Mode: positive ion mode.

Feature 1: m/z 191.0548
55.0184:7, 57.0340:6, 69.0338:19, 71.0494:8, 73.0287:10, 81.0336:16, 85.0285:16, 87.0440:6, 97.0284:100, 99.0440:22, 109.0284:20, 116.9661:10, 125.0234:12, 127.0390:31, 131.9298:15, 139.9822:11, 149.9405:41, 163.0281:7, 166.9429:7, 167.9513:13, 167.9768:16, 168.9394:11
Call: Ion formula C7H11O6+; adduct and structure open. (p = 0.99). Retention 524 s.

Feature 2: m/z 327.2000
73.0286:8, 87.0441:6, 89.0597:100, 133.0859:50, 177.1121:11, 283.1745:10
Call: [M+H]+ of C14H30O8: heptaethylene glycol, OCCOCCOCCOCCOCCOCCOCCO, or an isomer much like it. Class: Organooxygen compounds. (p = 0.96). Retention 541 s.
Chance of each structure for C14H30O8 [M+H]+: heptaethylene glycol, OCCOCCOCCOCCOCCOCCOCCO, p=50%; other, p=50%

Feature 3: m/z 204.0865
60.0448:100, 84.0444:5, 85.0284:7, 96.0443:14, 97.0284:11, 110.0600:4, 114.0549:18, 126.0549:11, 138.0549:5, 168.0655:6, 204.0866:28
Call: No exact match. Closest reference: Glucosamine, NC1C(O)OC(CO)C(O)C1O ([M+H-H2O]+ 162.0761), shifted by +42.0106 (+C2H2O). (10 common, 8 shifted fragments) That gives C8H14NO5+. Treat the relationship as a lead only. Retention 555 s.

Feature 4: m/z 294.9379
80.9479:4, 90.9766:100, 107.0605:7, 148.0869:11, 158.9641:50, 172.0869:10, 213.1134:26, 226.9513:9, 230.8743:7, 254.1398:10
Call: Not annotated. Retention 492 s.

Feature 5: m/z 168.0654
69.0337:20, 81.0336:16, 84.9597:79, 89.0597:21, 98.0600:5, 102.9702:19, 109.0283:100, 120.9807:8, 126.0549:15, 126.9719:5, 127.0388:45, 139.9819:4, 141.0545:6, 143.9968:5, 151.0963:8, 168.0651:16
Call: Ion formula C8H10NO3+; adduct and structure open. (p = 0.98). Retention 534 s.

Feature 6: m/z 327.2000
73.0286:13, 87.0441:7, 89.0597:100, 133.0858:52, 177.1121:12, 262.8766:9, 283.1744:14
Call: [M+H]+ of C14H30O8: heptaethylene glycol, OCCOCCOCCOCCOCCOCCOCCO, or an isomer much like it. Class: Organooxygen compounds. (p = 0.95). Retention 508 s.
Chance of each structure for C14H30O8 [M+H]+: heptaethylene glycol, OCCOCCOCCOCCOCCOCCOCCO, p=49%; other, p=51%

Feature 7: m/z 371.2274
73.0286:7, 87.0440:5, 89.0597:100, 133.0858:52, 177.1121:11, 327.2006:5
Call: [M+H]+ of C16H34O9: Octaethylene glycol, OCCOCCOCCOCCOCCOCCOCCOCCO, or an isomer much like it. Class: Organooxygen compounds. (p = 0.93). Retention 561 s.
Chance of each structure for C16H34O9 [M+H]+: Octaethylene glycol, OCCOCCOCCOCCOCCOCCOCCOCCO, p=46%; other, p=54%

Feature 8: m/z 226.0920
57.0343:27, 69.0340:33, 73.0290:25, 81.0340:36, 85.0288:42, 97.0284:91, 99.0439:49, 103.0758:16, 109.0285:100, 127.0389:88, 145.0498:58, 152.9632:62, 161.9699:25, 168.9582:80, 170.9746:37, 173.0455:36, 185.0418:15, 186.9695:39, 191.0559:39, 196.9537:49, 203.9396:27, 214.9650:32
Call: Likely formula C7H12O7 ([M+NH4]+, ion C7H16NO7+). (p = 0.98). Retention 546 s.
Chance of each structure for C7H12O7 [M+NH4]+: [(2R,3R,4S,5R)-2,3,4,5-tetrahydroxy-6-oxohexyl] formate, O=COCC(O)C(O)C(O)C(O)C=O, p=16%; (2,3,4,5,6-pentahydroxycyclohexyl) formate, O=COC1C(O)C(O)C(O)C(O)C1O, p=10%; other, p=74%

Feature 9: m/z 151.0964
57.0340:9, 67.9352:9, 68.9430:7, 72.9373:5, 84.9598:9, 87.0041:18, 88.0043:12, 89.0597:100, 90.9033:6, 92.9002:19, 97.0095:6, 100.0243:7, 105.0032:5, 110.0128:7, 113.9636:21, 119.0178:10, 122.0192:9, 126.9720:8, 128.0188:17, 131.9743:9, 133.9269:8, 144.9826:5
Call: Likely formula C6H14O4 ([M+H]+, ion C6H15O4+). (p = 0.99). Retention 509 s.
Chance of each structure for C6H14O4 [M+H]+: Triethylene glycol, OCCOCCOCCO, p=28%; other, p=72%

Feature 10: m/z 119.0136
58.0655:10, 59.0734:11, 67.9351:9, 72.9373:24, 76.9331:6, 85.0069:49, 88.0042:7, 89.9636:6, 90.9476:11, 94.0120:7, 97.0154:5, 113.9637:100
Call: No annotation. Retention 501 s.

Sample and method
Source given for the study: environmental samples
Acquired on: Q Exactive
Preparation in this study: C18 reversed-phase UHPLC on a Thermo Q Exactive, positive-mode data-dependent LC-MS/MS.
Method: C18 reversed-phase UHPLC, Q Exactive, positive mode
Project: EMP 500 Metabolomics
Keywords: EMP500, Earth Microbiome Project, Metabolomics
